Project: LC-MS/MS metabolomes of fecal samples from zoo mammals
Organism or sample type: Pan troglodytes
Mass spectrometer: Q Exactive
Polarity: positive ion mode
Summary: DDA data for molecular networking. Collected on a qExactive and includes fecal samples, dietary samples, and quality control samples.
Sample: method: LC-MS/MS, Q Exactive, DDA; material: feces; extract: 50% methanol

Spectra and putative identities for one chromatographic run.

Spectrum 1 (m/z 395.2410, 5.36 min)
{"ions": {"57.070": [8, "C4H9+"], "71.049": [27, "C4H7O+"], "83.049": [100, "C5H7O+"], "101.059": [25, "C5H9O2+"], "119.086": [17, "C9H11+"], "133.101": [56, "C10H13+"], "147.065": [8, "C6H11O4+"], "163.060": [26, "C6H11O5+"], "175.112": [23, "C12H15O+"], "177.127": [22, "C12H17O+"], "203.107": [14, "C13H15O2+"], "221.117": [20, "C13H17O3+"], "231.174": [30, "C16H23O+"], "233.190": [39, "C16H25O+"], "249.185": [26, "C16H25O2+"], "277.179": [16, "C17H25O3+"], "377.233": [50, "C22H33O5+ loss of H2O"], "395.240": [23, "C22H35O6+ precursor"]}}
Interpretation: Ion formula C22H35O6+; adduct and structure open.

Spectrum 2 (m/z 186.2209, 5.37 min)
{"ions": {"57.070": [58, "C4H9+"], "71.086": [43, "C5H11+"], "85.101": [23, "C6H13+"], "88.021": 2, "121.966": 3, "145.007": 2, "163.018": 6, "186.222": [100, "C12H28N+ precursor"]}}
Interpretation: Ion formula C12H28N+; adduct and structure open. Class: Organonitrogen compounds.

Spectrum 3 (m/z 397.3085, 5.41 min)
{"ions": {"81.070": [32, "C6H9+"], "95.085": [30, "C7H11+"], "109.101": [63, "C8H13+"], "121.101": [22, "C9H13+"], "145.101": [18, "C11H13+"], "169.101": [16, "C13H13+"], "197.131": 18, "201.163": [17, "C15H21+"], "211.148": [16, "C16H19+"], "213.163": [19, "C16H21+"], "251.179": [27, "C19H23+"], "253.195": [33, "C19H25+"], "269.190": [22, "C19H25O+"], "279.211": [22, "C21H27+"], "325.161": 29, "361.289": [45, "C27H37+ loss of 2 H2O"], "379.299": [96, "C27H39O+ loss of H2O"], "397.309": [100, "C27H41O2+ precursor"]}}
Interpretation: Ion formula C27H41O2+; adduct and structure open. Class: Steroids and steroid derivatives.

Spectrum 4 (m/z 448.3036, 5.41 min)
{"ions": {"76.039": [5, "C2H6NO2+"], "109.101": [4, "C8H13+"], "145.101": [27, "C11H13+"], "147.117": [5, "C11H15+"], "149.132": [10, "C11H17+"], "161.132": [4, "C12H17+"], "199.147": [5, "C15H19+"], "201.164": [5, "C15H21+"], "213.163": [6, "C16H21+"], "215.179": [7, "C16H23+"], "245.154": [6, "C16H21O2+"], "255.174": [4, "C18H23O+"], "309.257": [100, "C23H33+"], "319.242": [11, "C24H31+"], "337.252": [27, "C24H33O+"], "355.263": [41, "C24H35O2+ loss of C2H7NO3"], "373.273": [5, "C24H37O3+ loss of C2H5NO2"], "412.285": [5, "C26H38NO3+ loss of 2 H2O"]}}
Interpretation: Ion formula C26H42NO5+; adduct and structure open. Class: Steroids and steroid derivatives.

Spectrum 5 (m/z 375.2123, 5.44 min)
{"ions": {"95.086": 2, "115.087": 3, "159.116": 3, "213.163": [4, "C16H21+"], "231.174": [5, "C16H23O+"], "239.179": [6, "C18H23+"], "251.179": 3, "257.190": 3, "321.259": 3, "339.268": 14, "357.203": [100, "C20H30NaO4+ loss of H2O"], "357.278": 6, "375.214": [48, "C20H32NaO5+ precursor"]}}
Interpretation: Ion C20H32NaO5+, likely [M+Na]+ of C20H32O5; structure open.
Ranked candidates for C20H32O5 [M+Na]+: PGI2, CCCCCC(O)C=CC1C(O)CC2OC(=CCCCC(=O)O)CC21 (0.48) | Prostaglandin E2, CCCCCC(O)C=CC1C(O)CC(=O)C1CC=CCCCC(=O)O (0.22) | CC1(C=O)C(O)CCC2(C)C3CCC(C(O)(CO)CO)CC3=CCC12 (0.05) | Prostaglandin H2, CCCCCC(O)C=CC1C2CC(OO2)C1CC=CCCCC(=O)O (0.04) | something else (0.21)

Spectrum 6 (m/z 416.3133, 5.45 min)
{"ions": {"76.039": [100, "C2H6NO2+"], "81.070": [21, "C6H9+"], "85.065": [24, "C5H9O+"], "95.086": [17, "C7H11+"], "107.085": [9, "C8H11+"], "109.101": [19, "C8H13+"], "118.086": [15, "C5H12NO2+"], "121.101": [16, "C9H13+"], "135.117": [18, "C10H15+"], "161.133": [22, "C12H17+"], "187.148": [14, "C14H19+"], "201.164": [7, "C15H21+"], "213.163": [16, "C16H21+"], "215.179": [7, "C16H23+"], "253.195": [7, "C19H25+"], "323.273": [45, "C24H35+ loss of C2H7NO3"], "341.283": [20, "C24H37O+ loss of C2H5NO2"], "416.317": [16, "C26H42NO3+ precursor"]}}
Interpretation: Ion formula C26H42NO3+; adduct and structure open. Class: Steroids and steroid derivatives.

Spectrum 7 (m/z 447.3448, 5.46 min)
{"ions": {"95.086": [8, "C7H11+"], "109.102": [7, "C8H13+"], "119.086": [6, "C9H11+"], "133.101": [7, "C10H13+"], "147.117": [17, "C11H15+"], "157.101": [6, "C12H13+"], "161.133": [6, "C12H17+"], "165.092": [6, "C10H13O2+"], "213.163": [8, "C16H21+"], "253.195": 21, "269.188": 9, "271.205": [27, "C19H27O+"], "287.200": [43, "C19H27O2+"], "289.216": [100, "C19H29O2+"], "325.253": 19, "326.258": 10, "353.247": 7, "411.293": 6}}
Interpretation: Ion formula C28H47O4+; adduct and structure open. Class: Steroids and steroid derivatives.

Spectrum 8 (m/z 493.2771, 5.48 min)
{"ions": {"97.101": [55, "C7H13+"], "109.101": [47, "C8H13+"], "125.096": [68, "C8H13O+"], "161.060": [21, "C10H9O2+"], "177.055": [42, "C10H9O3+"], "199.076": [31, "C13H11O2+"], "231.137": [23, "C15H19O2+"], "245.154": [24, "C16H21O2+"], "269.153": [64, "C18H21O2+"], "273.149": [23, "C17H21O3+"], "285.148": [31, "C18H21O3+"], "287.164": [100, "C18H23O3+"], "311.164": 28, "313.142": 31, "327.158": 62, "411.252": [36, "C26H35O4+ loss of CH6O4"], "421.235": [32, "C27H33O4+ loss of H8O4"], "439.247": [83, "C27H35O5+ loss of 3 H2O"]}}
Interpretation: Ion formula C27H41O8+; adduct and structure open.

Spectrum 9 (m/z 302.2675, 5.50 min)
{"ions": {"57.070": [2, "C4H9+"], "70.065": 1, "71.086": 1, "73.028": [8, "C3H5O2+"], "88.076": [6, "C4H10NO+"], "102.055": [3, "C4H8NO2+"], "102.091": [2, "C5H12NO+"], "113.071": 1, "116.071": 1, "134.082": [2, "C5H12NO3+"], "230.248": [12, "C14H32NO+ loss of C3H4O2"], "230.944": 1, "240.233": [2, "C15H30NO+ loss of C2H6O2"], "241.235": 1, "256.263": [25, "C16H34NO+ loss of CH2O2"], "256.290": 1, "284.259": [3, "C17H34NO2+ loss of H2O"], "302.270": [100, "C17H36NO3+ precursor"]}}
Interpretation: Ion C17H36NO3+, likely [M+H]+ of C17H35NO3; structure open.

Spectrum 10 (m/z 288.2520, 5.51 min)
{"ions": {"57.070": [3, "C4H9+"], "70.065": [3, "C4H8N+"], "71.086": 2, "73.028": [20, "C3H5O2+"], "74.060": 2, "85.101": 1, "88.076": [15, "C4H10NO+"], "102.055": [12, "C4H8NO2+"], "106.086": [5, "C4H12NO2+"], "116.071": [51, "C5H10NO2+"], "120.065": [2, "C4H10NO3+"], "224.991": 1, "227.200": [7, "C14H27O2+ loss of C2H7NO"], "228.232": 1, "242.248": [4, "C15H32NO+ loss of CH2O2"], "270.243": [4, "C16H32NO2+ loss of H2O"], "288.253": [100, "C16H34NO3+ precursor"]}}
Interpretation: Ion C16H34NO3+, likely [M+H]+ of C16H33NO3; structure open. Class: Carboxylic acids and derivatives.

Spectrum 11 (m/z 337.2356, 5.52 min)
{"ions": {"81.070": [59, "C6H9+"], "93.070": [46, "C7H9+"], "95.085": [94, "C7H11+"], "97.101": [49, "C7H13+"], "107.086": [90, "C8H11+"], "109.101": [51, "C8H13+"], "119.085": [43, "C9H11+"], "121.101": [78, "C9H13+"], "133.101": [52, "C10H13+"], "135.117": [61, "C10H15+"], "159.117": [41, "C12H15+"], "161.133": [43, "C12H17+"], "163.112": [100, "C11H15O+"], "177.127": [48, "C12H17O+"], "189.127": [42, "C13H17O+"], "221.154": [47, "C14H21O2+"], "283.205": [42, "C20H27O+ loss of 3 H2O"], "301.216": [86, "C20H29O2+ loss of 2 H2O"]}}
Interpretation: Ion formula C20H33O4+; adduct and structure open.

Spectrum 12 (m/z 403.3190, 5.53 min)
{"ions": {"81.070": [19, "C6H9+"], "95.085": [27, "C7H11+"], "107.086": [21, "C8H11+"], "113.096": [18, "C7H13O+"], "129.091": [25, "C7H13O2+"], "133.101": [18, "C10H13+"], "135.117": [31, "C10H15+"], "145.101": [43, "C11H13+"], "159.117": [26, "C12H15+"], "171.138": [32, "C10H19O2+"], "213.163": [20, "C16H21+"], "227.179": [24, "C17H23+"], "241.195": [19, "C18H25+"], "253.195": 44, "255.211": [21, "C19H27+"], "349.288": [22, "C26H37+ loss of 3 H2O"], "367.300": [22, "C26H39O+ loss of 2 H2O"], "385.310": [100, "C26H41O2+ loss of H2O"]}}
Interpretation: Ion formula C26H43O3+; adduct and structure open. Class: Steroids and steroid derivatives.

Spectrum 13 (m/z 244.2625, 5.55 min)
{"ions": {"57.070": [16, "C4H9+"], "62.060": [36, "C2H8NO+"], "71.086": [13, "C5H11+"], "76.039": 10, "85.101": [8, "C6H13+"], "149.012": 3, "180.984": 3, "186.008": 7, "198.221": [18, "C13H28N+ loss of C2H6O"], "203.061": 10, "204.020": 5, "216.195": 3, "221.071": 8, "222.029": 3, "226.180": 5, "226.216": 5, "227.201": 8, "244.263": [100, "C15H34NO+ precursor"]}}
Interpretation: Ion C15H34NO+, likely [M+H]+ of C15H33NO; structure open.
Ranked candidates for C15H33NO [M+H]+: 2-(tridecan-2-ylamino)ethanol, CCCCCCCCCCCC(C)NCCO (0.49) | 2-tridecoxyethanamine, CCCCCCCCCCCCCOCCN (0.04) | 1-(tridecan-2-ylamino)ethanol, CCCCCCCCCCCC(C)NC(C)O (0.03) | something else (0.44)

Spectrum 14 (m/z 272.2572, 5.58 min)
{"ions": {"56.050": 1, "57.070": [3, "C4H9+"], "58.065": [2, "C3H8N+"], "71.085": 1, "100.076": [40, "C5H10NO+"], "104.070": [7, "C4H10NO2+"], "113.071": 7, "129.054": 2, "137.059": 1, "169.158": [2, "C11H21O+"], "230.248": [3, "C14H32NO+ loss of C2H2O"], "231.055": 3, "232.015": 1, "254.248": [16, "C16H32NO+ loss of H2O"], "272.258": [100, "C16H34NO2+ precursor"]}}
Interpretation: Ion formula C16H34NO2+; adduct and structure open.

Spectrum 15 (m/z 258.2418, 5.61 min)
{"ions": {"57.070": [9, "C4H9+"], "58.065": [10, "C3H8N+"], "69.070": [4, "C5H9+"], "71.086": [5, "C5H11+"], "72.081": [26, "C4H10N+"], "73.028": [5, "C3H5O2+"], "74.060": [6, "C3H8NO+"], "86.060": [13, "C4H8NO+"], "88.076": [16, "C4H10NO+"], "90.055": [6, "C3H8NO2+"], "118.086": [44, "C5H12NO2+"], "149.012": 10, "177.007": 12, "210.221": [7, "C14H28N+ loss of CH4O2"], "212.237": [72, "C14H30N+ loss of CH2O2"], "228.232": [19, "C14H30NO+ loss of CH2O"], "240.232": [18, "C15H30NO+ loss of H2O"], "258.243": [100, "C15H32NO2+ precursor"]}}
Interpretation: Ion formula C15H32NO2+; adduct and structure open.

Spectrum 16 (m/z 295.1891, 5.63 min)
{"ions": {"81.070": [4, "C6H9+"], "95.085": 3, "111.044": [16, "C6H7O2+"], "121.101": 4, "125.060": 4, "135.117": [6, "C10H15+"], "137.060": [100, "C8H9O2+"], "147.117": [5, "C11H15+"], "149.096": 4, "161.096": [7, "C11H13O+"], "175.112": [6, "C12H15O+"], "179.106": 4, "203.179": [11, "C15H23+ loss of C2H4O4"], "213.163": [5, "C16H21+ loss of CH6O4"], "221.190": 4, "231.174": [16, "C16H23O+ loss of CH2O2 + H2O"], "249.185": [9, "C16H25O2+ loss of CH2O2"], "277.179": [18, "C17H25O3+ loss of H2O"]}}
Interpretation: Ion formula C17H27O4+; adduct and structure open.

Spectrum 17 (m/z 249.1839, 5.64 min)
{"ions": {"81.070": [10, "C6H9+"], "95.086": [6, "C7H11+"], "107.086": [5, "C8H11+"], "109.101": [5, "C8H13+"], "111.044": [16, "C6H7O2+"], "121.101": [8, "C9H13+"], "123.117": [5, "C9H15+"], "133.101": [6, "C10H13+"], "135.117": [5, "C10H15+"], "137.060": [100, "C8H9O2+"], "147.117": [10, "C11H15+"], "161.096": [14, "C11H13O+ loss of C5H12O"], "163.112": [5, "C11H15O+ loss of C5H10O"], "175.112": [12, "C12H15O+ loss of C4H10O"], "203.179": [16, "C15H23+ loss of CH2O2"], "213.164": [5, "C16H21+ loss of 2 H2O"], "231.174": [14, "C16H23O+ loss of H2O"], "249.185": [10, "C16H25O2+ precursor"]}}
Interpretation: Ion formula C16H25O2+; adduct and structure open.

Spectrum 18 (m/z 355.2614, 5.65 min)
{"ions": {"105.070": [5, "C8H9+"], "107.085": [7, "C8H11+"], "119.085": [6, "C9H11+"], "133.101": [6, "C10H13+"], "145.101": [9, "C11H13+"], "147.117": [8, "C11H15+"], "159.117": [10, "C12H15+"], "161.132": [6, "C12H17+"], "199.148": [9, "C15H19+"], "213.163": [14, "C16H21+"], "227.143": [7, "C16H19O+"], "227.179": [7, "C17H23+"], "241.195": [5, "C18H25+"], "245.153": [11, "C16H21O2+"], "273.185": [5, "C18H25O2+ loss of C6H10"], "319.242": [7, "C24H31+ loss of 2 H2O"], "337.252": [6, "C24H33O+ loss of H2O"], "355.263": [100, "C24H35O2+ precursor"]}}
Interpretation: Ion formula C24H35O2+; adduct and structure open. Class: Steroids and steroid derivatives.

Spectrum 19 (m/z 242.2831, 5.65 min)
{"ions": {"57.070": [12, "C4H9+"], "71.086": [15, "C5H11+"], "130.159": [11, "C8H20N+"], "242.284": [100, "C16H36N+ precursor"]}}
Interpretation: Ion formula C16H36N+; adduct and structure open. Class: Organonitrogen compounds.

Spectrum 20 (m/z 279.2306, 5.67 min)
{"ions": {"57.070": [43, "C4H9+"], "67.054": [49, "C5H7+"], "69.070": [20, "C5H9+"], "81.070": [93, "C6H9+"], "85.101": [44, "C6H13+"], "93.070": [25, "C7H9+"], "95.085": [100, "C7H11+"], "107.085": [23, "C8H11+"], "109.101": [68, "C8H13+"], "113.096": [50, "C7H13O+"], "121.101": [31, "C9H13+"], "123.117": [31, "C9H15+"], "133.102": [27, "C10H13+"], "135.117": [28, "C10H15+"], "149.023": 18, "149.132": [24, "C11H17+"], "261.221": [21, "C18H29O+ loss of H2O"], "279.232": [58, "C18H31O2+ precursor"]}}
Interpretation: Ion formula C18H31O2+; adduct and structure open.

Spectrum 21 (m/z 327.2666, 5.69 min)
{"ions": {"81.070": [5, "C6H9+"], "95.086": [5, "C7H11+"], "107.086": [10, "C8H11+"], "109.101": [5, "C8H13+"], "121.101": [6, "C9H13+"], "133.101": [4, "C10H13+"], "147.117": [14, "C11H15+"], "149.133": [12, "C11H17+"], "159.117": [6, "C12H15+"], "161.132": [17, "C12H17+"], "163.148": [7, "C12H19+"], "175.149": [5, "C13H19+"], "199.148": [7, "C15H19+"], "201.164": [14, "C15H21+"], "213.164": [9, "C16H21+"], "215.179": [100, "C16H23+"], "309.257": [40, "C23H33+ loss of H2O"], "327.268": [65, "C23H35O+ precursor"]}}
Interpretation: Ion formula C23H35O+; adduct and structure open. Class: Steroids and steroid derivatives.

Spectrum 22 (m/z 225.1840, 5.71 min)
{"ions": {"69.070": [49, "C5H9+"], "81.070": [100, "C6H9+"], "83.086": [42, "C6H11+"], "93.070": [83, "C7H9+"], "95.085": [99, "C7H11+"], "101.950": 45, "105.070": [50, "C8H9+"], "107.086": [67, "C8H11+"], "109.101": [44, "C8H13+"], "121.101": [56, "C9H13+"], "123.117": [48, "C9H15+"], "143.919": 51, "149.132": [57, "C11H17+ loss of C3H8O2"], "160.987": 38, "161.930": 38, "161.969": 58, "165.055": 49, "201.072": 51}}
Interpretation: Ion formula C14H25O2+; adduct and structure open.

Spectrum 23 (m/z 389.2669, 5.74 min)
{"ions": {"81.070": [10, "C6H9+"], "95.086": [6, "C7H11+"], "105.070": [23, "C8H9+"], "106.073": 14, "115.087": 5, "147.117": [5, "C11H15+"], "157.101": [9, "C12H13+"], "159.117": [9, "C12H15+"], "173.133": [5, "C13H17+"], "175.112": [11, "C12H15O+"], "177.128": [6, "C12H17O+"], "189.127": [5, "C13H17O+"], "195.138": [6, "C12H19O2+"], "235.169": [6, "C15H23O2+"], "335.237": [14, "C24H31O+ loss of 3 H2O"], "353.247": [24, "C24H33O2+ loss of 2 H2O"], "371.257": [23, "C24H35O3+ loss of H2O"], "389.268": [100, "C24H37O4+ precursor"]}}
Interpretation: Ion C24H37O4+, likely [M+H]+ of C24H36O4; structure open. Class: Steroids and steroid derivatives.
Ranked candidates for C24H36O4 [M+H]+: 3beta-Hydroxy-7-oxochol-5-en-24-oic Acid, CC(CCC(=O)O)C1CCC2C3C(=O)C=C4CC(O)CCC4(C)C3CCC12C (0.08) | 6beta-Hydroxy-3-oxochol-4-en-24-oic Acid, CC(CCC(=O)O)C1CCC2C3CC(O)C4=CC(=O)CCC4(C)C3CCC12C (0.06) | something else (0.86)

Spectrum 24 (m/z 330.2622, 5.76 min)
{"ions": {"57.070": [3, "C4H9+"], "73.028": [57, "C3H5O2+"], "116.071": [8, "C5H10NO2+"], "130.087": 3, "212.237": [13, "C14H30N+"], "258.242": [16, "C15H32NO2+ loss of C3H4O2"], "284.258": [83, "C17H34NO2+ loss of CH2O2"], "330.263": [100, "C18H36NO4+ precursor"]}}
Interpretation: Ion formula C18H36NO4+; adduct and structure open. Class: Carboxylic acids and derivatives.

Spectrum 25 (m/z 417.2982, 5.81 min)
{"ions": {"81.070": [26, "C6H9+"], "95.086": [27, "C7H11+"], "107.086": [34, "C8H11+"], "109.101": [37, "C8H13+"], "135.116": [23, "C10H15+"], "145.101": [37, "C11H13+"], "147.117": [27, "C11H15+"], "159.117": [25, "C12H15+"], "161.133": [25, "C12H17+"], "201.164": [34, "C15H21+"], "213.163": [23, "C16H21+"], "215.179": [32, "C16H23+"], "255.211": [42, "C19H27+"], "273.220": [27, "C19H29O+"], "353.283": [100, "C25H37O+ loss of CH2O2 + H2O"], "381.272": 36, "381.318": 70, "399.328": 34}}
Interpretation: Ion formula C26H41O4+; adduct and structure open. Class: Steroids and steroid derivatives.

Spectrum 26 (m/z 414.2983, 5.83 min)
{"ions": {"76.039": [90, "C2H6NO2+"], "107.085": [25, "C8H11+"], "109.101": [22, "C8H13+"], "121.101": [24, "C9H13+"], "135.117": [36, "C10H15+"], "147.117": [30, "C11H15+"], "149.132": [27, "C11H17+"], "158.081": [46, "C7H12NO3+"], "161.132": [30, "C12H17+"], "201.163": [30, "C15H21+"], "203.143": [21, "C14H19O+"], "211.148": [36, "C16H19+"], "215.179": [62, "C16H23+"], "229.159": [35, "C16H21O+"], "229.194": [25, "C17H25+"], "321.257": [79, "C24H33+ loss of C2H7NO3"], "339.267": [100, "C24H35O+ loss of C2H5NO2"], "414.299": [67, "C26H40NO3+ precursor"]}}
Interpretation: Ion formula C26H40NO3+; adduct and structure open. Class: Steroids and steroid derivatives. Possibly formed in the source.

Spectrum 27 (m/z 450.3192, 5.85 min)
{"ions": {"76.039": [55, "C2H6NO2+"], "107.086": [15, "C8H11+"], "135.117": [24, "C10H15+"], "147.117": [15, "C11H15+"], "149.132": [16, "C11H17+"], "158.081": [31, "C7H12NO3+"], "161.132": [19, "C12H17+"], "175.148": [14, "C13H19+"], "187.148": [13, "C14H19+"], "203.143": 15, "211.148": [22, "C16H19+"], "215.179": [43, "C16H23+"], "229.159": [23, "C16H21O+"], "229.195": [16, "C17H25+"], "243.174": 14, "321.257": [76, "C24H33+"], "339.268": [99, "C24H35O+"], "414.299": [100, "C26H40NO3+ loss of 2 H2O"]}}
Interpretation: [M+H]+, C26H43NO5, CC(CCC(=O)NCC(=O)O)C1CCC2C3C(O)CC4CC(O)CCC4(C)C3CCC12C, Glycoursodeoxycholic acid [level 2] Alternative with the same formula: glycodeoxycholic acid (CC(CCC(=O)NCC(=O)O)C1CCC2C3CCC4CC(O)CCC4(C)C3CC(O)C12C). Class: Lipids and lipid-like molecules / Steroids and steroid derivatives.

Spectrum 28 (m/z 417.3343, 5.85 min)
{"ions": {"81.070": [16, "C6H9+"], "95.085": [18, "C7H11+"], "107.085": [14, "C8H11+"], "109.101": [30, "C8H13+"], "135.117": [21, "C10H15+"], "145.101": [20, "C11H13+"], "147.117": [17, "C11H15+"], "159.117": [21, "C12H15+"], "161.133": [13, "C12H17+"], "173.133": [15, "C13H17+"], "227.180": 15, "241.195": [16, "C18H25+"], "253.195": 16, "255.211": [27, "C19H27+"], "281.226": 15, "363.303": [17, "C27H39+ loss of 3 H2O"], "381.315": [100, "C27H41O+ loss of 2 H2O"], "399.325": [38, "C27H43O2+ loss of H2O"]}}
Interpretation: Ion C27H45O3+, likely [M+H-2H2O]+ of C27H48O5; structure open. Class: Steroids and steroid derivatives.
Ranked candidates for C27H48O5 [M+H-2H2O]+: CC(CO)CC(O)CC(C)C1CCC2C3C(O)CC4CC(O)CCC4(C)C3CC(O)C12C (0.06) | Latimerol, CC(CCCC(CO)CO)C1CCC2C3C(O)CC4CC(O)CCC4(C)C3CC(O)C12C (0.05) | 5beta-Bufol, CC(CCCC(C)(O)CO)C1CCC2C3C(O)CC4CC(O)CCC4(C)C3CC(O)C12C (0.04) | something else (0.85)

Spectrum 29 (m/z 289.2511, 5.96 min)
{"ions": {"81.070": [38, "C6H9+"], "95.086": [46, "C7H11+"], "107.086": [26, "C8H11+"], "109.101": [43, "C8H13+"], "116.071": 37, "133.101": [25, "C10H13+"], "147.117": [29, "C11H15+"], "149.132": [24, "C11H17+"], "159.117": [30, "C12H15+"], "161.133": [28, "C12H17+"], "173.133": [26, "C13H17+"], "175.148": [26, "C13H19+"], "193.076": 39, "206.982": 26, "215.180": [31, "C16H23+ loss of C4H10O"], "224.992": 40, "271.242": [29, "C20H31+ loss of H2O"], "289.252": [100, "C20H33O+ precursor"]}}
Interpretation: Ion formula C20H33O+; adduct and structure open.
